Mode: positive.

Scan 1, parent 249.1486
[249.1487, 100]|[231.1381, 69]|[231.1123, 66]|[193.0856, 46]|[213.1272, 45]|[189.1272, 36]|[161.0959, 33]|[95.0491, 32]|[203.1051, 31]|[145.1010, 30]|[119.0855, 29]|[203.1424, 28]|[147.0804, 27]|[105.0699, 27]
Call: Fragment formulas: 231.1381 C15H19O2+, 193.0856 C11H13O3+. Ion C15H21O3+, likely [M+H]+ of C15H20O3; structure open. RT 5.5 min.

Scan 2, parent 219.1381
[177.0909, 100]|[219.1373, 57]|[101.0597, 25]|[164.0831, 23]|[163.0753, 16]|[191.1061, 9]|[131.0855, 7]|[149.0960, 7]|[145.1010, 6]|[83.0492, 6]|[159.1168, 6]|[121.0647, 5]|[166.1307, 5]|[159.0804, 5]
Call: Fragment formulas: 191.1061 C12H15O2+, 177.0909 C11H13O2+, 163.0753 C10H11O2+, 101.0597 C5H9O2+. Composition C14H19O2+; not identified further. RT 5.2 min.

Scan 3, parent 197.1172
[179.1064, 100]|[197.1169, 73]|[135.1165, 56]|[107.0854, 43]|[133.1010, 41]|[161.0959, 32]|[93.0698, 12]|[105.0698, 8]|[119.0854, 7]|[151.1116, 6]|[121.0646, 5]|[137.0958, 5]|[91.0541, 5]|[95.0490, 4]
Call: Fragment formulas: 179.1064 C11H15O2+, 161.0959 C11H13O+, 135.1165 C10H15+, 107.0854 C8H11+. [M+H]+ of Loliolide (C11H16O3); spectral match. CC1(C)CC(O)CC2(C)OC(=O)C=C12. RT 4.6 min.

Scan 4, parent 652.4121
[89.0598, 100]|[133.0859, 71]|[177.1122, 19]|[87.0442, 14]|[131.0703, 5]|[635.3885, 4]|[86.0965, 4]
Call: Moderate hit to HO-PEG14-OH, C(COCCOCCOCCOCCOCCOCCOCCO)OCCOCCOCCOCCOCCOCCO; C28H58O15 as [M+NH4]+. The formula is firmer than the structure. RT 4.8 min.

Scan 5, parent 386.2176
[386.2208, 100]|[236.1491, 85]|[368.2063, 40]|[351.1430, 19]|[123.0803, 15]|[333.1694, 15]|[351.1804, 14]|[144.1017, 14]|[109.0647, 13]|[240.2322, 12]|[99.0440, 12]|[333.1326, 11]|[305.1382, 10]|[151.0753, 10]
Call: Unassigned. RT 5.5 min.

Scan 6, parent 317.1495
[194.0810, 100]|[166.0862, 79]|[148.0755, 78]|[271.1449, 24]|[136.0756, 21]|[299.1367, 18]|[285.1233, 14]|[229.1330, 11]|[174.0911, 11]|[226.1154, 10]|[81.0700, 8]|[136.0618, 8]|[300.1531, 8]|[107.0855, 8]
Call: Peaks explained: 285.1233 C16H17N2O3+, 271.1449 C16H19N2O2+, 194.0810 C10H12NO3+, 166.0862 C9H12NO2+, 148.0755 C9H10NO+, 136.0756 C8H10NO+. Composition C17H21N2O4+; not identified further. RT 5.9 min.

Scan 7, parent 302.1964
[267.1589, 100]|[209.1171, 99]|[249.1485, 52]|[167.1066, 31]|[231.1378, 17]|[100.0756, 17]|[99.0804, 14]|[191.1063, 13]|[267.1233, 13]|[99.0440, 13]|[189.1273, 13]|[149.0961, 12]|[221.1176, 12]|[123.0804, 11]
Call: Ion C15H28NO5+, likely [M+NH4]+ of C15H24O5; structure open. RT 5.4 min.

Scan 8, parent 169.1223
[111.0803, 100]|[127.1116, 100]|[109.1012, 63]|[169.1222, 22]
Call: Composition C10H17O2+; not identified further. RT 4.6 min.

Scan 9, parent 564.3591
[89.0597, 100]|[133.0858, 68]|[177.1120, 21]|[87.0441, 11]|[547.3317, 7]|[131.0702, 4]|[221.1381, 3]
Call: Putatively dodecaethylene glycol (C24H50O13, [M+NH4]+): OCCOCCOCCOCCOCCOCCOCCOCCOCCOCCOCCOCCO. RT 4.5 min.

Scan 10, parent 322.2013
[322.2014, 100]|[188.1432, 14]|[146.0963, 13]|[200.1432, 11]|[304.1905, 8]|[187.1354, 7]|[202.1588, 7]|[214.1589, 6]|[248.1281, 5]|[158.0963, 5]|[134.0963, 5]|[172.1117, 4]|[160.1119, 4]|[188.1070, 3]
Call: Composition C18H28NO4+; not identified further. RT 5.5 min.

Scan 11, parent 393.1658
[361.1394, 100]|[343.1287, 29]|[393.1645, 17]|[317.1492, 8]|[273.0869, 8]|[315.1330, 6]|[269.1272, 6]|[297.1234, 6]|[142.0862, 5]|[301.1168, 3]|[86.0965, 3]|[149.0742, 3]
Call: Not annotated. RT 4.5 min.

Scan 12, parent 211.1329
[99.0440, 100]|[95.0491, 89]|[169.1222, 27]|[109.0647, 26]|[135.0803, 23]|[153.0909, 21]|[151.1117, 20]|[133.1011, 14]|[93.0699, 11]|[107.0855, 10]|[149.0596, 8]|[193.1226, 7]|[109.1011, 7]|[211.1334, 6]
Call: Assigned ions: 169.1222 C10H17O2+, 99.0440 C5H7O2+, 95.0491 C6H7O+. Composition C12H19O3+; not identified further. RT 5.8 min.

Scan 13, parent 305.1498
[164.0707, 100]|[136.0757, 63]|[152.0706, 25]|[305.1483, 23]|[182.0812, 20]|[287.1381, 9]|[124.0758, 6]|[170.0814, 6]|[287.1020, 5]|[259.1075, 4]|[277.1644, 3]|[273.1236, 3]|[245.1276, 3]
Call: Main product ions: 287.1381 C16H19N2O3+, 182.0812 C9H12NO3+, 164.0707 C9H10NO2+, 152.0706 C8H10NO2+, 136.0757 C8H10NO+, 124.0758 C7H10NO+. Composition C16H21N2O4+; not identified further. RT 4.9 min.

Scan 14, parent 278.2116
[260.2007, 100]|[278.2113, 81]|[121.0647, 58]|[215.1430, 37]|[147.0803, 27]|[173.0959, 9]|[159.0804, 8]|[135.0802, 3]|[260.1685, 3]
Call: Venlafaxine, C17H27NO2, [M+H]+, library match (level 2). SMILES C1CCCC(O)(C(CN(C)C)c2ccc(OC)cc2)C1. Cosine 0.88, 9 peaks. RT 5.6 min.

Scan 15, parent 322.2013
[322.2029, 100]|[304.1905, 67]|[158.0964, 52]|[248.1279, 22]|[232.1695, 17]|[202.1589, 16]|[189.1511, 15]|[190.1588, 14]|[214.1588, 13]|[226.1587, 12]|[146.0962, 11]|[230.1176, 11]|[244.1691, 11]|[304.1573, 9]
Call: Fragments: 304.1905 C18H26NO3+, 248.1279 C14H18NO3+, 232.1695 C15H22NO+, 158.0964 C11H12N+. Composition C18H28NO4+; not identified further. RT 5.9 min.

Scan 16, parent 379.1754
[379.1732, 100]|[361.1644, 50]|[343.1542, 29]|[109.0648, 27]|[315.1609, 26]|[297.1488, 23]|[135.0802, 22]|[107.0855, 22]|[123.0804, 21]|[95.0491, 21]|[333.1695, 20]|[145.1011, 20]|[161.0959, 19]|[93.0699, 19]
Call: Peaks explained: 361.1644 C20H25O6+, 343.1542 C20H23O5+, 109.0648 C7H9O+. Ion C20H27O7+, likely [M+H]+ of C20H26O7; structure open. RT 5.5 min.

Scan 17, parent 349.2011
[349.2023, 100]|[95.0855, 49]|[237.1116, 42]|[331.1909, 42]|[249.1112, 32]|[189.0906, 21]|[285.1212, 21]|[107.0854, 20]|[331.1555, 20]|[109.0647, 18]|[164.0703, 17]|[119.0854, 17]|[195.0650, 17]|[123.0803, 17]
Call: Composition C20H29O5+; not identified further. RT 5.6 min.

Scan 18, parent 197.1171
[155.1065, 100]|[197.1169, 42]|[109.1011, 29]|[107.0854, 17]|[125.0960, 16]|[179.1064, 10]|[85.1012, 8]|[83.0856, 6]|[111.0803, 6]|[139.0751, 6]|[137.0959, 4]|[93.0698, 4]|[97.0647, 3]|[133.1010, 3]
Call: Fragments: 155.1065 C9H15O2+, 109.1011 C8H13+. Composition C11H17O3+; not identified further. RT 5.3 min.

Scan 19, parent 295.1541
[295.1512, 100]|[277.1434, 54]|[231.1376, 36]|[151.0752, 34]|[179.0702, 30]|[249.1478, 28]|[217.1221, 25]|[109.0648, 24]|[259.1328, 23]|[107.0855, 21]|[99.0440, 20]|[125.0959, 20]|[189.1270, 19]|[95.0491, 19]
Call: Unknown. RT 5.5 min.

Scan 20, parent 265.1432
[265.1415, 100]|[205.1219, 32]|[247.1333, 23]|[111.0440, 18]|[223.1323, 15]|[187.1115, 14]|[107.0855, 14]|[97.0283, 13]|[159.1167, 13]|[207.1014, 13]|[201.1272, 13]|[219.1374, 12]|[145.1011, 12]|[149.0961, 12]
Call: Unassigned. RT 5.4 min.

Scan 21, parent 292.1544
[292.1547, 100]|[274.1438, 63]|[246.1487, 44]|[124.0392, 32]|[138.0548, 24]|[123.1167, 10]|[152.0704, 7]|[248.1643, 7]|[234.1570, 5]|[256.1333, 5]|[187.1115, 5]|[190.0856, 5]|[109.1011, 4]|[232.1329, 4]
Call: Assigned ions: 274.1438 C16H20NO3+, 246.1487 C15H20NO2+, 152.0704 C8H10NO2+, 138.0548 C7H8NO2+, 124.0392 C6H6NO2+, 123.1167 C9H15+. Ion C16H22NO4+, likely [M+H]+ of C16H21NO4; structure open. RT 5.7 min.

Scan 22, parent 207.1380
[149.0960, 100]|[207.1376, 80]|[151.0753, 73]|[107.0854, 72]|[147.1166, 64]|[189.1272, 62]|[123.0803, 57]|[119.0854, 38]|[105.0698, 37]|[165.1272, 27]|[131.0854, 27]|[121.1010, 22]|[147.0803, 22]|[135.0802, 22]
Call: Composition C13H19O2+; not identified further. RT 5.3 min.

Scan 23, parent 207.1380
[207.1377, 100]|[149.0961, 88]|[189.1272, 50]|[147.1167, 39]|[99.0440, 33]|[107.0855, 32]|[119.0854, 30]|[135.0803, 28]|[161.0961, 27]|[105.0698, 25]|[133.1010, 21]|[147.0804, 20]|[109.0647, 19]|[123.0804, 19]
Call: Main product ions: 189.1272 C13H17O+, 149.0961 C10H13O+. Composition C13H19O2+; not identified further. RT 5.8 min.

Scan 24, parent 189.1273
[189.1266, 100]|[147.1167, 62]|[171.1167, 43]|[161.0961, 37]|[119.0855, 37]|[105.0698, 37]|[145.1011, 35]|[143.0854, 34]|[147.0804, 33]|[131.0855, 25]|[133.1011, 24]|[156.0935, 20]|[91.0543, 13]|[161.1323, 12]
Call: Composition C13H17O+; not identified further. RT 5.7 min.

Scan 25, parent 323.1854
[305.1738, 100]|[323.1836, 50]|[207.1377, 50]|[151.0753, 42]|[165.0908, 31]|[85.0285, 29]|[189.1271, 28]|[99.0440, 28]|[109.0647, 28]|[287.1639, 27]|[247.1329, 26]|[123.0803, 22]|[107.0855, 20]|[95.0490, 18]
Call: Composition C18H27O5+; not identified further. RT 5.9 min.

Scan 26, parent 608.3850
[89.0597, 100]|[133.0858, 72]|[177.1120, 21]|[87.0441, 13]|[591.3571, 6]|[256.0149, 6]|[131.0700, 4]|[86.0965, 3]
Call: Main product ions: 177.1120 C8H17O4+, 89.0597 C4H9O2+, 87.0441 C4H7O2+. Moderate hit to HO-PEG13-OH, OCCOCCOCCOCCOCCOCCOCCOCCOCCOCCOCCOCCOCCO; C26H54O14 as [M+NH4]+. The formula is firmer than the structure. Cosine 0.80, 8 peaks. RT 4.6 min.

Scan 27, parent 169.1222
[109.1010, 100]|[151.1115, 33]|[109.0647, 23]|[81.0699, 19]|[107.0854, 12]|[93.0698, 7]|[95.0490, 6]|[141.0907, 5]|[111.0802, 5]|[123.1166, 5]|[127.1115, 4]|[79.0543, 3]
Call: Fragments: 151.1115 C10H15O+, 109.1010 C8H13+, 109.0647 C7H9O+. Composition C10H17O2+; not identified further. RT 5.8 min.

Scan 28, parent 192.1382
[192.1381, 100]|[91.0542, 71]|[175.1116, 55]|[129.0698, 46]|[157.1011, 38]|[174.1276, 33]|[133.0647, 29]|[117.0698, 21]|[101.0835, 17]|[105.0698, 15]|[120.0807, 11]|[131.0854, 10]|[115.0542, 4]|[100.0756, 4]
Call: Composition C12H18NO+; not identified further. RT 4.6 min.

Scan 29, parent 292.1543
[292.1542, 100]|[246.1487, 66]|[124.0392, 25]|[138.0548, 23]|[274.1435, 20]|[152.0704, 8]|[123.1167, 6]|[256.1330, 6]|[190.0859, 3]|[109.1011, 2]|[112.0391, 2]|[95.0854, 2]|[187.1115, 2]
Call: Ion C16H22NO4+, likely [M+H]+ of C16H21NO4; structure open. RT 5.1 min.

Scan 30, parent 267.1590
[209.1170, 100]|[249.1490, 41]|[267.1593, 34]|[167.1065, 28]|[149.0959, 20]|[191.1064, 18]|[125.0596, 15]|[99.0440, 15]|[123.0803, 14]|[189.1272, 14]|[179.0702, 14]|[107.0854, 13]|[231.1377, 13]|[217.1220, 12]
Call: Composition C15H23O4+; not identified further. RT 5.4 min.

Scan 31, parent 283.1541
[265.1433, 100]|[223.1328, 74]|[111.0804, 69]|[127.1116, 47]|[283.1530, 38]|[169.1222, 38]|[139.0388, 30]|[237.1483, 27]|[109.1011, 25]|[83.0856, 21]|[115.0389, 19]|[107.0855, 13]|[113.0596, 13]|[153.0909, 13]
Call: Composition C15H23O5+; not identified further. RT 5.8 min.

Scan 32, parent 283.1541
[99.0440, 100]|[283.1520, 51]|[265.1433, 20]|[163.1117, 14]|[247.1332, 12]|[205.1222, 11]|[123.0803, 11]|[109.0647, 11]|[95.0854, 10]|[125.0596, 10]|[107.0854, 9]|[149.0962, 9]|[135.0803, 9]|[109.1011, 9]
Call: No annotation. RT 5.2 min.

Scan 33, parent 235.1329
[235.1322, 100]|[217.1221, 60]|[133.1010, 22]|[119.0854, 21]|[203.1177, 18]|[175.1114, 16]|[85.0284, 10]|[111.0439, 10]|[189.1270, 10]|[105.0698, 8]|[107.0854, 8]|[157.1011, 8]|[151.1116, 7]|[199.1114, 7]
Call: Assigned ions: 217.1221 C14H17O2+, 189.1270 C13H17O+, 175.1114 C12H15O+, 119.0854 C9H11+, 111.0439 C6H7O2+, 85.0284 C4H5O2+. Composition C14H19O3+; not identified further. RT 5.6 min.

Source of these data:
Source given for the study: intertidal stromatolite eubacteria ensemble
Acquired on: Q Exactive
Study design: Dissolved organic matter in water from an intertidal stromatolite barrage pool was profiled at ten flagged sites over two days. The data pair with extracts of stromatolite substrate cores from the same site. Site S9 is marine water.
Sample: material: pool water (dissolved organic matter); site: S7; method: C18 reverse phase, positive ESI, Q Exactive; setting: stromatolite barrage pool; extract: methanol (100%)
Data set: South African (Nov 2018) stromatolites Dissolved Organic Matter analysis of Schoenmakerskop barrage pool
